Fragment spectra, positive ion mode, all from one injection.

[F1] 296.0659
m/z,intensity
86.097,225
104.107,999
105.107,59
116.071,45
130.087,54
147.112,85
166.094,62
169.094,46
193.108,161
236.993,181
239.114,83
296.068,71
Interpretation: C8H20NO6P, seen as [M+K]+; assigned to Glycero-3-phosphocholine, C[N+](C)(C)CCOP(=O)([O-])OCC(O)CO. (p = 0.91). Retention 0.3 min.
Annotated peaks: 86.097 = C5H12N+ | 104.107 = C5H14NO+ choline | 116.071 = C5H10NO2+ loss of C3H10KO4P | 130.087 = C6H12NO2+ loss of C2H8KO4P | 236.993 = C5H11KO6P+ loss of C3H9N | 296.068 = precursor
Candidates for C8H20NO6P [M+K]+, with the chance of each: Glycero-3-phosphocholine, C[N+](C)(C)CCOP(=O)([O-])OCC(O)CO 0.91 | other 0.09

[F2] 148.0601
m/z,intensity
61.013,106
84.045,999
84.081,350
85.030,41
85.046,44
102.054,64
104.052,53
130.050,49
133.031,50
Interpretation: C5H9NO4, seen as [M+H]+; assigned to glutamic acid, NC(CCC(=O)O)C(=O)O. (p = 0.97). Retention 0.3 min.
Annotated peaks: 84.045 = C4H6NO+ loss of CH2O2 + H2O | 85.030 = C4H5O2+ loss of CH5NO2 | 102.054 = C4H8NO2+ loss of CH2O2 | 130.050 = C5H8NO3+ loss of H2O
Candidates for C5H9NO4 [M+H]+, with the chance of each: glutamic acid, NC(CCC(=O)O)C(=O)O 0.97 | other 0.03

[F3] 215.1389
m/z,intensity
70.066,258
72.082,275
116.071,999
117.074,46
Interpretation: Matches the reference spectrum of Valylproline. Formula C10H18N2O3, ion [M+H]+, structure CC(C)C(N)C(=O)N1CCCC1C(=O)O. Retention 0.5 min.
Annotated peaks: 70.066 = C4H8N+ pyrrolinium (proline/pyrrolidine immonium) | 72.082 = C4H10N+ valine immonium | 116.071 = C5H10NO2+ loss of C5H9NO

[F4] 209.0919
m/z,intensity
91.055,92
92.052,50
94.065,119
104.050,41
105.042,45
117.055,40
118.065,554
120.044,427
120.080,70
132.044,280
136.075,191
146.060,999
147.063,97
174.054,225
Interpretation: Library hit: Kynurenine; C10H12N2O3; [M+H]+; Nc1ccccc1C(=O)CC(N)C(=O)O. Retention 0.5 min.
Annotated peaks: 91.055 = C7H7+ loss of C3H6N2O3 | 94.065 = C6H8N+ loss of C4H5NO3 | 104.050 = C7H6N+ loss of C3H7NO3 | 117.055 = C5H9O3+ loss of C5H4N2 | 118.065 = C8H8N+ loss of C2H5NO3 | 120.044 = C7H6NO+ loss of C3H7NO2 | 132.044 = C8H6NO+ loss of C2H7NO2 | 136.075 = C8H10NO+ loss of C2H3NO2 | 146.060 = C9H8NO+ loss of CH5NO2 | 174.054 = C10H8NO2+ loss of H2O + NH3

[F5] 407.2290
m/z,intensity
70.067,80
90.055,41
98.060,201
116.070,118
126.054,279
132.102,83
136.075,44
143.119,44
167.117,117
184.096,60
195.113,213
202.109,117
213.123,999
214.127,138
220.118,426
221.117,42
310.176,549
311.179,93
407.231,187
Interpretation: Likely formula C20H30N4O5 ([M+H]+, ion C20H31N4O5+). (p = 0.95). Retention 0.6 min.
Annotated peaks: 90.055 = C3H8NO2+ | 98.060 = C5H8NO+ | 116.070 = C5H10NO2+ | 126.054 = C6H8NO2+ | 132.102 = C6H14NO2+ | 136.075 = C8H10NO+ | 143.119 = C7H15N2O+ | 167.117 = C9H15N2O+ | 184.096 = C9H14NO3+ | 195.113 = C10H15N2O2+ | 202.109 = C9H16NO4+ | 213.123 = C10H17N2O3+ loss of C10H14N2O2 | 220.118 = C9H18NO5+ loss of C11H13N3 | 221.117 = C13H17O3+ loss of C7H14N4O2 | 310.176 = C15H24N3O4+ loss of C5H7NO | 407.231 = precursor
Candidates for C20H30N4O5 [M+H]+, with the chance of each: O=C(O)C1CCCN1C(=O)C1CCCN1C(=O)C1CCCN1C(=O)C1CCCN1 (in silico) 0.22 | O=C(OC(=O)C1CCCN1C(=O)C1CCCN1)C1CCCN1C(=O)C1CCCN1 0.04 | other 0.74

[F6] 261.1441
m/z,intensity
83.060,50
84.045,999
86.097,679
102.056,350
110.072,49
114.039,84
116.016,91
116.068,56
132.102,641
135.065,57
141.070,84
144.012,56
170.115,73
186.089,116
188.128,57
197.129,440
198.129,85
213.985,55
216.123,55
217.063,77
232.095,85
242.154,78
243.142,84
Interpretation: Likely formula C11H20N2O5 ([M+H]+, ion C11H21N2O5+). (p = 0.96). Retention 0.6 min.
Annotated peaks: 83.060 = C4H7N2+ loss of C7H14O5 | 84.045 = C4H6NO+ loss of C7H15NO4 | 86.097 = C5H12N+ loss of C6H9NO5 | 102.056 = C4H8NO2+ loss of C7H13NO3 | 132.102 = C6H14NO2+ loss of C5H7NO3 | 135.065 = C5H11O4+ loss of C6H10N2O | 188.128 = C9H18NO3+ loss of C2H3NO2 | 197.129 = C10H17N2O2+ loss of CH2O2 + H2O | 216.123 = C10H18NO4+ loss of CH3NO
Candidates for C11H20N2O5 [M+H]+, with the chance of each: Glu-Leu, CC(C)CC(NC(=O)C(N)CCC(=O)O)C(=O)O 0.50 | glutamylisoleucine, CCC(C)C(NC(=O)C(N)CCC(=O)O)C(=O)O 0.04 | other 0.46

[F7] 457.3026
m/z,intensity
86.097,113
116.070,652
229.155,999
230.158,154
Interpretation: Ion formula C22H41N4O6+; adduct and structure open. (p = 0.98). Retention 1.1 min.
Annotated peaks: 86.097 = C5H12N+ | 116.070 = C5H10NO2+ | 229.155 = C11H21N2O3+

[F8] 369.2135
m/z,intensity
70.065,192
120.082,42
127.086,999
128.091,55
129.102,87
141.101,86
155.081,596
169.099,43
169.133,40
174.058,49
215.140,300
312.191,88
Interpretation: Likely formula C17H28N4O5 ([M+H]+, ion C17H29N4O5+). (p = 0.94). Retention 1.1 min.
Annotated peaks: 70.065 = C4H8N+ | 120.082 = C8H10N+ | 127.086 = C6H11N2O+ | 129.102 = C6H13N2O+ | 141.101 = C7H13N2O+ | 155.081 = C7H11N2O2+ | 169.133 = C9H17N2O+ | 215.140 = C10H19N2O3+ loss of C7H10N2O2 | 312.191 = C15H26N3O4+ loss of C2H3NO
Candidates for C17H28N4O5 [M+H]+, with the chance of each: CC(C)C(NC(=O)C1CCCN1C(=O)C1CCCN1C(=O)CN)C(=O)O (in silico) 0.22 | other 0.78

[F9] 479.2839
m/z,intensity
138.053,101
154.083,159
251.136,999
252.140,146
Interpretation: Ion formula C22H40N4NaO6+; adduct and structure open. (p = 0.97). Retention 1.1 min.
Annotated peaks: 138.053 = C5H9NNaO2+

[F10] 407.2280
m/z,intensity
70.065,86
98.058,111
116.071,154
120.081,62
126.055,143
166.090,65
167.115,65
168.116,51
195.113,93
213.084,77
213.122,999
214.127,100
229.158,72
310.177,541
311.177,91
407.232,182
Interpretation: Likely formula C20H30N4O5 ([M+H]+, ion C20H31N4O5+). (p = 0.98). Retention 1.3 min.
Annotated peaks: 70.065 = C4H8N+ | 116.071 = C5H10NO2+ | 120.081 = C8H10N+ | 126.055 = C6H8NO2+ | 195.113 = C10H15N2O2+ | 213.122 = C10H17N2O3+ loss of C10H14N2O2 | 229.158 = C16H21O+ loss of C4H10N4O4 | 310.177 = C15H24N3O4+ loss of C5H7NO | 407.232 = precursor
Candidates for C20H30N4O5 [M+H]+, with the chance of each: O=C(O)C1CCCN1C(=O)C1CCCN1C(=O)C1CCCN1C(=O)C1CCCN1 (in silico) 0.22 | O=C(OC(=O)C1CCCN1C(=O)C1CCCN1)C1CCCN1C(=O)C1CCCN1 0.04 | other 0.74

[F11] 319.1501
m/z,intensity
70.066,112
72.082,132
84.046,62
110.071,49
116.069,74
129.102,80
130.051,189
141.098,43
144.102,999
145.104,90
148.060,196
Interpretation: Level 3: related to the [M+H]+ ion of Leu-Glu, CC(C)CC(N)C(=O)NC(CCC(=O)O)C(=O)O, with +C2H2O2 (+58.0055 Da). (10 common, 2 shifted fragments) That gives C13H22N2O7 ([M+H]+). The link is tentative. Retention 1.3 min.
Annotated peaks: 70.066 = C4H8N+ | 72.082 = C4H10N+ | 116.069 = C5H10NO2+ | 129.102 = C6H13N2O+ loss of C7H10O6 | 130.051 = C5H8NO3+ loss of C8H15NO4 | 144.102 = C7H14NO2+ loss of C6H9NO5 | 148.060 = C5H10NO4+ loss of C8H13NO3

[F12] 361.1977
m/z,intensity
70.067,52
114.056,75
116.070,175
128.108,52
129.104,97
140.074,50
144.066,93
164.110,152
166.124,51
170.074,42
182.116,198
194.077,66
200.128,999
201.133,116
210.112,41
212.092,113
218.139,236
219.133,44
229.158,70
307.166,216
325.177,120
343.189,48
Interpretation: Ion formula C16H29N2O7+; adduct and structure open. (p = 0.93). Retention 1.3 min.
Annotated peaks: 114.056 = C5H8NO2+ | 116.070 = C5H10NO2+ | 128.108 = C7H14NO+ | 144.066 = C6H10NO3+ | 166.124 = C10H16NO+ loss of C6H13NO6 | 182.116 = C10H16NO2+ loss of C6H13NO5 | 200.128 = C10H18NO3+ loss of C6H11NO4 | 210.112 = C11H16NO3+ loss of C5H13NO4 | 212.092 = C10H14NO4+ loss of C6H15NO3 | 218.139 = C10H20NO4+ loss of C6H9NO3 | 219.133 = C9H19N2O4+ loss of C7H10O3 | 307.166 = C16H23N2O4+ loss of 3 H2O | 325.177 = C16H25N2O5+ loss of 2 H2O | 343.189 = C16H27N2O6+ loss of H2O

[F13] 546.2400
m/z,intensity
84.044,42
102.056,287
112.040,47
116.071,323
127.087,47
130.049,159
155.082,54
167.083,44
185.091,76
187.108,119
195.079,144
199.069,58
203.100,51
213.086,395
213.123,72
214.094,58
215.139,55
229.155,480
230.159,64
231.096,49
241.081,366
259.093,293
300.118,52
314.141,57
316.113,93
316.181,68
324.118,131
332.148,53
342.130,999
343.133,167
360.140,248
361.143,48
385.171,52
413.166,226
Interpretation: Likely formula C22H35N5O11 ([M+H]+, ion C22H36N5O11+). (p = 0.94). Retention 1.3 min.
Annotated peaks: 84.044 = C4H6NO+ | 102.056 = C4H8NO2+ | 112.040 = C5H6NO2+ | 116.071 = C5H10NO2+ | 127.087 = C6H11N2O+ | 130.049 = C5H8NO3+ | 155.082 = C7H11N2O2+ | 167.083 = C8H11N2O2+ | 185.091 = C8H13N2O3+ | 187.108 = C8H15N2O3+ | 213.086 = C9H13N2O4+ | 213.123 = C10H17N2O3+ | 214.094 = C7H12N5O3+ | 215.139 = C10H19N2O3+ | 229.155 = C11H21N2O3+ | 231.096 = C9H15N2O5+ | 241.081 = C10H13N2O5+ | 259.093 = C10H15N2O6+ | 300.118 = C12H18N3O6+ | 316.113 = C12H18N3O7+ | 324.118 = C14H18N3O6+ | 413.166 = C17H25N4O8+ loss of C5H11NO3
Candidates for C22H35N5O11 [M+H]+, with the chance of each: CC(=O)NC(CO)C(=O)NC(CCC(=O)O)C(=O)NC(C(=O)NC(C)C(=O)N1CCCC1C(=O)O)C(C)O (in silico) 0.16 | other 0.84

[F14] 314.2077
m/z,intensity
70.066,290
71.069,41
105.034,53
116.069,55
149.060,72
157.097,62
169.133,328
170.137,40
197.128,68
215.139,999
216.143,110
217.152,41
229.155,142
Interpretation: Likely formula C15H27N3O4 ([M+H]+, ion C15H28N3O4+). (p = 0.95). Retention 1.4 min.
Annotated peaks: 70.066 = C4H8N+ | 105.034 = C7H5O+ | 116.069 = C5H10NO2+ loss of C10H18N2O2 | 149.060 = C9H9O2+ loss of C6H19N3O2 | 157.097 = C7H13N2O2+ loss of C8H15NO2 | 169.133 = C9H17N2O+ loss of C6H11NO3 | 197.128 = C10H17N2O2+ loss of C5H11NO2 | 215.139 = C10H19N2O3+ loss of C5H9NO | 217.152 = C10H21N2O3+ loss of C5H7NO | 229.155 = C11H21N2O3+ loss of C4H7NO
Candidates for C15H27N3O4 [M+H]+, with the chance of each: Val-Pro-Val, CC(C)C(N)C(=O)N1CCCC1C(=O)NC(C(=O)O)C(C)C 0.21 | Pro-Val-Val, CC(C)C(NC(=O)C(NC(=O)C1CCCN1)C(C)C)C(=O)O 0.06 | other 0.73

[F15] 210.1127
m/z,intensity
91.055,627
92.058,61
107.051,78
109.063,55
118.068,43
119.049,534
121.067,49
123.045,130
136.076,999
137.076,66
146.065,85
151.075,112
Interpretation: C11H15NO3, seen as [M+H]+; assigned to Tyrosine ethyl ester, CCOC(=O)C(N)Cc1ccc(O)cc1. (p = 0.93). Retention 1.4 min.
Annotated peaks: 91.055 = C7H7+ benzyl/tropylium | 119.049 = C8H7O+ loss of C3H9NO2 | 123.045 = C7H7O2+ loss of C4H9NO | 136.076 = C8H10NO+ tyrosine immonium | 151.075 = C9H11O2+ loss of C2H5NO
Candidates for C11H15NO3 [M+H]+, with the chance of each: Tyrosine ethyl ester, CCOC(=O)C(N)Cc1ccc(O)cc1 0.93 | other 0.07

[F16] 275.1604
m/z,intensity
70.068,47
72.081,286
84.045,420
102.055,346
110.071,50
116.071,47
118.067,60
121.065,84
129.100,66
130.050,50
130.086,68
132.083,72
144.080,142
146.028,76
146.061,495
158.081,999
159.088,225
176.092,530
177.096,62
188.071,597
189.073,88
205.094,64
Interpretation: Likely formula C12H22N2O5 ([M+H]+, ion C12H23N2O5+). (p = 0.95). Retention 1.6 min.
Annotated peaks: 72.081 = C4H10N+ | 84.045 = C4H6NO+ loss of C8H17NO4 | 102.055 = C4H8NO2+ loss of C8H15NO3 | 116.071 = C5H10NO2+ loss of C7H13NO3 | 121.065 = C8H9O+ loss of C4H14N2O4 | 130.050 = C5H8NO3+ loss of C7H15NO2 | 130.086 = C6H12NO2+ loss of C6H11NO3 | 144.080 = C10H10N+ loss of C2H13NO5 | 146.061 = C9H8NO+ loss of C3H15NO4 | 158.081 = C7H12NO3+ loss of C5H11NO2 | 176.092 = C7H14NO4+ loss of C5H9NO
Candidates for C12H22N2O5 [M+H]+, with the chance of each: CCOC(=O)C(CCC(=O)O)NC(=O)C(N)C(C)C (in silico) 0.11 | other 0.89

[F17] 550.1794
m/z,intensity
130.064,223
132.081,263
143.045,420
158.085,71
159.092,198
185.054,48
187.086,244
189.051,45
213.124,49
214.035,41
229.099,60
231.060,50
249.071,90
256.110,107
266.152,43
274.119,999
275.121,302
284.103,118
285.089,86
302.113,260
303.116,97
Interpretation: Likely formula C23H27N5O11 ([M+H]+, ion C23H28N5O11+). (p = 0.91). Retention 1.8 min.
Annotated peaks: 130.064 = C9H8N+ | 132.081 = C9H10N+ | 143.045 = C5H7N2O3+ | 159.092 = C10H11N2+ | 187.086 = C11H11N2O+ | 189.051 = C6H9N2O5+ | 213.124 = C10H17N2O3+ | 229.099 = C18H13+ | 231.060 = C8H11N2O6+ | 274.119 = C14H16N3O3+ | 284.103 = C15H14N3O3+ | 302.113 = C15H16N3O4+
Candidates for C23H27N5O11 [M+H]+, with the chance of each: NC(CC(=O)O)C(=O)NC(Cc1c[nH]c2ccccc12)C(=O)NC(CC(=O)O)C(=O)NC(CC(=O)O)C(=O)O (in silico) 0.17 | other 0.83

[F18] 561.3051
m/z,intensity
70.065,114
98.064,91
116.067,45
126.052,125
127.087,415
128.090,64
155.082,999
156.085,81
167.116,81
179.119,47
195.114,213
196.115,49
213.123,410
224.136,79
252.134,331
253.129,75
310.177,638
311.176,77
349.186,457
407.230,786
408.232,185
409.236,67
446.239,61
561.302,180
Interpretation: Likely formula C27H40N6O7 ([M+H]+, ion C27H41N6O7+). (p = 0.98). Retention 1.9 min.
Annotated peaks: 70.065 = C4H8N+ | 127.087 = C6H11N2O+ | 155.082 = C7H11N2O2+ | 179.119 = C10H15N2O+ | 195.114 = C10H15N2O2+ | 213.123 = C10H17N2O3+ | 252.134 = C12H18N3O3+ | 446.239 = C22H32N5O5+ loss of C5H9NO2 | 561.302 = precursor
Candidates for C27H40N6O7 [M+H]+, with the chance of each: NCC(=O)N1CCCC1C(=O)N1CCCC1C(=O)N1CCCC1C(=O)N1CCCC1C(=O)N1CCCC1C(=O)O 0.47 | O=C(NCC(=O)N1CCCC1C(=O)N1CCCC1C(=O)N1CCCC1C(=O)N1CCCC1C(=O)O)C1CCCN1 (in silico) 0.06 | other 0.47

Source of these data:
Source given for the study: food metagenome
MS platform: maXis
Sample metadata: extract: ethanol-water (19:1); material: Spleen_beef; method: C18 reverse phase UHPLC, ESI positive, Bruker maXis impact HD; setting: solid material, frozen
Title: GFOP - Food - Beverage - Data set 1
Tags: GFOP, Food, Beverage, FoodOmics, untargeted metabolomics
